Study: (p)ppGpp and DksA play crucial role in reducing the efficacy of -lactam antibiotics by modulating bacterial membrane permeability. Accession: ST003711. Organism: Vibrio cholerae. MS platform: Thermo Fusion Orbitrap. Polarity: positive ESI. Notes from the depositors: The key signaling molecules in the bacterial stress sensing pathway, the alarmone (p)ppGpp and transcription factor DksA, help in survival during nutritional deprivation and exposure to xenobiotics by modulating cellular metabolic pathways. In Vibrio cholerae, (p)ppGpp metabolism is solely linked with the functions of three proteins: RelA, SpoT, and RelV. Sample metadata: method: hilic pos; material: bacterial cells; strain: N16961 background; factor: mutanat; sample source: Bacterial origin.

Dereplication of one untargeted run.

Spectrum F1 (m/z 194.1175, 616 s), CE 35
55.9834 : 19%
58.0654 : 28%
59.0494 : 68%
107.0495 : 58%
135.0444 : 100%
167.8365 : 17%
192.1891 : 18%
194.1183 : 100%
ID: The ion is C11H16NO2+.
Peak formulas, by exact mass: m/z 58.0654 C3H8N+; m/z 59.0494 C3H7O+; m/z 107.0495 C7H7O+ loss of C4H9NO; m/z 135.0444 C8H7O2+ loss of C3H9N; m/z 194.1183 C11H16NO2+ precursor

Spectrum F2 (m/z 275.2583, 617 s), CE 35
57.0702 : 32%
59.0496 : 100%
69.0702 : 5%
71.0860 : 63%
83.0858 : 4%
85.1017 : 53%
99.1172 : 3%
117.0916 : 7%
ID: Ion C16H35O3+, likely [M+H]+ of C16H34O3; structure open.
Peak formulas, by exact mass: m/z 57.0702 C4H9+; m/z 59.0496 C3H7O+; m/z 69.0702 C5H9+; m/z 71.0860 C5H11+; m/z 83.0858 C6H11+; m/z 85.1017 C6H13+; m/z 117.0916 C6H13O2+
Candidates for C16H34O3 [M+H]+, with the chance of each: 1-(1-decoxypropan-2-yloxy)propan-2-ol, CCCCCCCCCCOCC(C)OCC(C)O: 11%; CC(C)CCCC(C)CCOCC(C)OCC(C)O (in silico): 8%; none of these: 81%

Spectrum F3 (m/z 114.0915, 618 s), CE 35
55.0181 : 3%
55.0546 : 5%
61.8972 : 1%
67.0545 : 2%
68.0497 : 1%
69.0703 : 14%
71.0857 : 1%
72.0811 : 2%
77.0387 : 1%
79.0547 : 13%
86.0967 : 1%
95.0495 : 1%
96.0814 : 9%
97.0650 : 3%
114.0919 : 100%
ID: The ion is C6H12NO+.
Peak formulas, by exact mass: m/z 55.0181 C3H3O+ loss of C3H9N; m/z 55.0546 C4H7+ loss of C2H5NO; m/z 67.0545 C5H7+ loss of CH5NO; m/z 68.0497 C4H6N+ loss of C2H6O; m/z 69.0703 C5H9+ loss of CH3NO; m/z 71.0857 C5H11+ loss of HNCO; m/z 72.0811 C4H10N+ loss of C2H2O; m/z 79.0547 C6H7+ loss of H2O + NH3; m/z 86.0967 C5H12N+ loss of CO; m/z 96.0814 C6H10N+ loss of H2O; m/z 97.0650 C6H9O+ loss of NH3; m/z 114.0919 C6H12NO+ precursor

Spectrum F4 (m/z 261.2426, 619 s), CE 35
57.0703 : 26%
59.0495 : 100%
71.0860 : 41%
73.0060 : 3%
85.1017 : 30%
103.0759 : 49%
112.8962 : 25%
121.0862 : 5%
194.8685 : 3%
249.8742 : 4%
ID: Ion C15H33O3+, likely [M+H]+ of C15H32O3; structure open. Likely class: Organooxygen compounds.
Peak formulas, by exact mass: m/z 57.0703 C4H9+; m/z 59.0495 C3H7O+; m/z 71.0860 C5H11+; m/z 85.1017 C6H13+; m/z 103.0759 C5H11O2+; m/z 121.0862 C5H13O3+
Candidates for C15H32O3 [M+H]+, with the chance of each: 1-[2-(2-methoxyethoxy)ethoxy]decane, CCCCCCCCCCOCCOCCOC: 45%; none of these: 55%

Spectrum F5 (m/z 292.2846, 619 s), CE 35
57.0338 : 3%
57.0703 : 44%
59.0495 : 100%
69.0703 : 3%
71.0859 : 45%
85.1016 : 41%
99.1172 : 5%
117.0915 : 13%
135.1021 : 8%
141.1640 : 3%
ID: Ion C16H38NO3+, likely [M+NH4]+ of C16H34O3; structure open.
Peak formulas, by exact mass: m/z 57.0703 C4H9+; m/z 59.0495 C3H7O+; m/z 71.0859 C5H11+; m/z 85.1016 C6H13+; m/z 99.1172 C7H15+; m/z 117.0915 C6H13O2+; m/z 135.1021 C6H15O3+

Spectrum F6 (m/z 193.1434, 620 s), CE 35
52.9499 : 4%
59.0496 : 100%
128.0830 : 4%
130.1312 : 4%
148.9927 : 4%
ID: The ion is C9H21O4+.
Peak formulas, by exact mass: m/z 59.0496 C3H7O+

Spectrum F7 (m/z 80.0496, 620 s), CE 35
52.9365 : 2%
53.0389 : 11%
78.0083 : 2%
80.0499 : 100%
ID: The ion is C5H6N+.
Peak formulas, by exact mass: m/z 53.0389 C4H5+ loss of HCN; m/z 80.0499 C5H6N+ precursor

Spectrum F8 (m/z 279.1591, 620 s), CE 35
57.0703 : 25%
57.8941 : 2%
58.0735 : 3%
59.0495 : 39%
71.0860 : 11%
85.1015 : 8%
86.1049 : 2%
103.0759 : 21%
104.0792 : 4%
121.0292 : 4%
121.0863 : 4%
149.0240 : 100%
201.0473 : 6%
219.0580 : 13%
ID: The ion is C16H23O4+. Likely class: Benzene and substituted derivatives.
Peak formulas, by exact mass: m/z 57.0703 C4H9+; m/z 59.0495 C3H7O+; m/z 71.0860 C5H11+; m/z 85.1015 C6H13+; m/z 103.0759 C5H11O2+; m/z 149.0240 C8H5O3+
Candidates for C16H22O4 [M+H]+, with the chance of each: Octyl hydrogen phthalate, CCCCCCCCOC(=O)c1ccccc1C(=O)O: 21%; Diisobutyl phthalate, CC(C)COC(=O)c1ccccc1C(=O)OCC(C)C: 7%; Dibutyl phthalate, CCCCOC(=O)c1ccccc1C(=O)OCCCC: 5%; none of these: 67%

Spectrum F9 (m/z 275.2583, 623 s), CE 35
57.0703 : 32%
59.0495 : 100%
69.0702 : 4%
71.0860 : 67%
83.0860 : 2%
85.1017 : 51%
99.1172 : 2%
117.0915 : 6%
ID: Ion C16H35O3+, likely [M+H]+ of C16H34O3; structure open.
Peak formulas, by exact mass: m/z 57.0703 C4H9+; m/z 59.0495 C3H7O+; m/z 69.0702 C5H9+; m/z 71.0860 C5H11+; m/z 85.1017 C6H13+; m/z 117.0915 C6H13O2+
Candidates for C16H34O3 [M+H]+, with the chance of each: 1-(1-decoxypropan-2-yloxy)propan-2-ol, CCCCCCCCCCOCC(C)OCC(C)O: 11%; CC(C)CCCC(C)CCOCC(C)OCC(C)O (in silico): 8%; none of these: 81%

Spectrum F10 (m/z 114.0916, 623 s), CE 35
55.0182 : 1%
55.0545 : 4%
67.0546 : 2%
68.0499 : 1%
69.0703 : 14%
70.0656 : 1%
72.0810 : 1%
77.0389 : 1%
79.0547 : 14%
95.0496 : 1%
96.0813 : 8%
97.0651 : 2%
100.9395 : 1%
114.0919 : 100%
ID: The ion is C6H12NO+.
Peak formulas, by exact mass: m/z 55.0182 C3H3O+ loss of C3H9N; m/z 55.0545 C4H7+ loss of C2H5NO; m/z 67.0546 C5H7+ loss of CH5NO; m/z 68.0499 C4H6N+ loss of C2H6O; m/z 69.0703 C5H9+ loss of CH3NO; m/z 70.0656 C4H8N+ loss of C2H4O; m/z 72.0810 C4H10N+ loss of C2H2O; m/z 79.0547 C6H7+ loss of H2O + NH3; m/z 96.0813 C6H10N+ loss of H2O; m/z 97.0651 C6H9O+ loss of NH3; m/z 114.0919 C6H12NO+ precursor

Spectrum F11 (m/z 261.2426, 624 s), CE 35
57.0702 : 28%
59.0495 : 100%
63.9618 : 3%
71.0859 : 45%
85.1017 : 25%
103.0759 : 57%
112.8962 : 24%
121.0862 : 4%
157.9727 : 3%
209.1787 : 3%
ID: Ion C15H33O3+, likely [M+H]+ of C15H32O3; structure open. Likely class: Organooxygen compounds.
Peak formulas, by exact mass: m/z 57.0702 C4H9+; m/z 59.0495 C3H7O+; m/z 71.0859 C5H11+; m/z 85.1017 C6H13+; m/z 103.0759 C5H11O2+
Candidates for C15H32O3 [M+H]+, with the chance of each: 1-[2-(2-methoxyethoxy)ethoxy]decane, CCCCCCCCCCOCCOCCOC: 45%; none of these: 55%

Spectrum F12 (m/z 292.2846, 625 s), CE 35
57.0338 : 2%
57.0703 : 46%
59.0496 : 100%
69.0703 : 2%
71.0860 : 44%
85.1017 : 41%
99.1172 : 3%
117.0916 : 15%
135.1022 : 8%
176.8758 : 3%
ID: Ion C16H38NO3+, likely [M+NH4]+ of C16H34O3; structure open.
Peak formulas, by exact mass: m/z 57.0703 C4H9+; m/z 59.0496 C3H7O+; m/z 71.0860 C5H11+; m/z 85.1017 C6H13+; m/z 117.0916 C6H13O2+; m/z 135.1022 C6H15O3+

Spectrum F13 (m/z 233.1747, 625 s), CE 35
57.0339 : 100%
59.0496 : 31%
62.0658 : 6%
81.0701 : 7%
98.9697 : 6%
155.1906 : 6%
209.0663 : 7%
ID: The ion is C12H25O4+.
Peak formulas, by exact mass: m/z 57.0339 C3H5O+; m/z 59.0496 C3H7O+; m/z 81.0701 C6H9+
Candidates, with the chance of each: C=CCOCC(C)OCC(C)OCC(C)O as [M+H]+: 5%; Tetrapropylene glycol, CC(O)COC(C)COC(C)COC(C)CO as [M+H-H2O]+: 5%; none of these: 90%

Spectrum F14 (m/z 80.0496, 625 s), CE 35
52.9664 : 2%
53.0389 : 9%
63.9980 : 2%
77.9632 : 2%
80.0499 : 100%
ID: The ion is C5H6N+.
Peak formulas, by exact mass: m/z 53.0389 C4H5+ loss of HCN; m/z 80.0499 C5H6N+ precursor

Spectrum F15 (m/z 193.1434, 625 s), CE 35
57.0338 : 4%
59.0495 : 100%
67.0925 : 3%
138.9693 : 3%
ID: The ion is C9H21O4+.
Peak formulas, by exact mass: m/z 57.0338 C3H5O+; m/z 59.0495 C3H7O+
Candidates for C9H20O4 [M+H]+, with the chance of each: 2-[2-(2-hydroxypropoxy)propoxy]propan-1-ol, CC(O)COC(C)COC(C)CO: 30%; 3-[3-(3-hydroxypropoxy)propoxy]propan-1-ol, OCCCOCCCOCCCO: 10%; CC(CO)OCCCOCCCO (in silico): 3%; none of these: 57%

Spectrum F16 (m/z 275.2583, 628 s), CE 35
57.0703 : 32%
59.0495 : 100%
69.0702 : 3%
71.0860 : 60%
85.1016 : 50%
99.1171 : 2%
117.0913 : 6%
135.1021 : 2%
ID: Ion C16H35O3+, likely [M+H]+ of C16H34O3; structure open.
Peak formulas, by exact mass: m/z 57.0703 C4H9+; m/z 59.0495 C3H7O+; m/z 71.0860 C5H11+; m/z 85.1016 C6H13+; m/z 117.0913 C6H13O2+
Candidates for C16H34O3 [M+H]+, with the chance of each: 1-(1-decoxypropan-2-yloxy)propan-2-ol, CCCCCCCCCCOCC(C)OCC(C)O: 11%; CC(C)CCCC(C)CCOCC(C)OCC(C)O (in silico): 8%; none of these: 81%

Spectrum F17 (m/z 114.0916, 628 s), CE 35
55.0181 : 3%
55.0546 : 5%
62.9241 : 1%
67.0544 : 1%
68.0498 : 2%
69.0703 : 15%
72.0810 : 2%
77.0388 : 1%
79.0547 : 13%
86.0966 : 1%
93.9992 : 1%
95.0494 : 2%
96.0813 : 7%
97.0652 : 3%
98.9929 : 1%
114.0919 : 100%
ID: The ion is C6H12NO+.
Peak formulas, by exact mass: m/z 55.0181 C3H3O+ loss of C3H9N; m/z 55.0546 C4H7+ loss of C2H5NO; m/z 67.0544 C5H7+ loss of CH5NO; m/z 68.0498 C4H6N+ loss of C2H6O; m/z 69.0703 C5H9+ loss of CH3NO; m/z 72.0810 C4H10N+ loss of C2H2O; m/z 79.0547 C6H7+ loss of H2O + NH3; m/z 86.0966 C5H12N+ loss of CO; m/z 96.0813 C6H10N+ loss of H2O; m/z 97.0652 C6H9O+ loss of NH3; m/z 114.0919 C6H12NO+ precursor

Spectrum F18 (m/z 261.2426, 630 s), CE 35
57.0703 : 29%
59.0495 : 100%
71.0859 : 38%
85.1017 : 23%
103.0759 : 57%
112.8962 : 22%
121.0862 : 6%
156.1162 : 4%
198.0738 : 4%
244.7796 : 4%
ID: Ion C15H33O3+, likely [M+H]+ of C15H32O3; structure open. Likely class: Organooxygen compounds.
Peak formulas, by exact mass: m/z 57.0703 C4H9+; m/z 59.0495 C3H7O+; m/z 71.0859 C5H11+; m/z 85.1017 C6H13+; m/z 103.0759 C5H11O2+; m/z 121.0862 C5H13O3+
Candidates for C15H32O3 [M+H]+, with the chance of each: 1-[2-(2-methoxyethoxy)ethoxy]decane, CCCCCCCCCCOCCOCCOC: 45%; none of these: 55%

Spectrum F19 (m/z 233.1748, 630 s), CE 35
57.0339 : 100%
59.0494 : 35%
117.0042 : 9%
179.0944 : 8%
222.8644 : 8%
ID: The ion is C12H25O4+.
Peak formulas, by exact mass: m/z 57.0339 C3H5O+; m/z 59.0494 C3H7O+

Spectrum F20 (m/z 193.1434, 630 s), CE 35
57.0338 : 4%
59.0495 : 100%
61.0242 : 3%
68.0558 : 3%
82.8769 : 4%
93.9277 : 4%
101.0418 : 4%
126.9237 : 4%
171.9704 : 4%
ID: The ion is C9H21O4+. Likely class: Organooxygen compounds.
Peak formulas, by exact mass: m/z 57.0338 C3H5O+; m/z 59.0495 C3H7O+
Candidates for C9H20O4 [M+H]+, with the chance of each: 3-[3-(3-hydroxypropoxy)propoxy]propan-1-ol, OCCCOCCCOCCCO: 30%; CC(CO)OCCCOCCCO (in silico): 5%; none of these: 65%
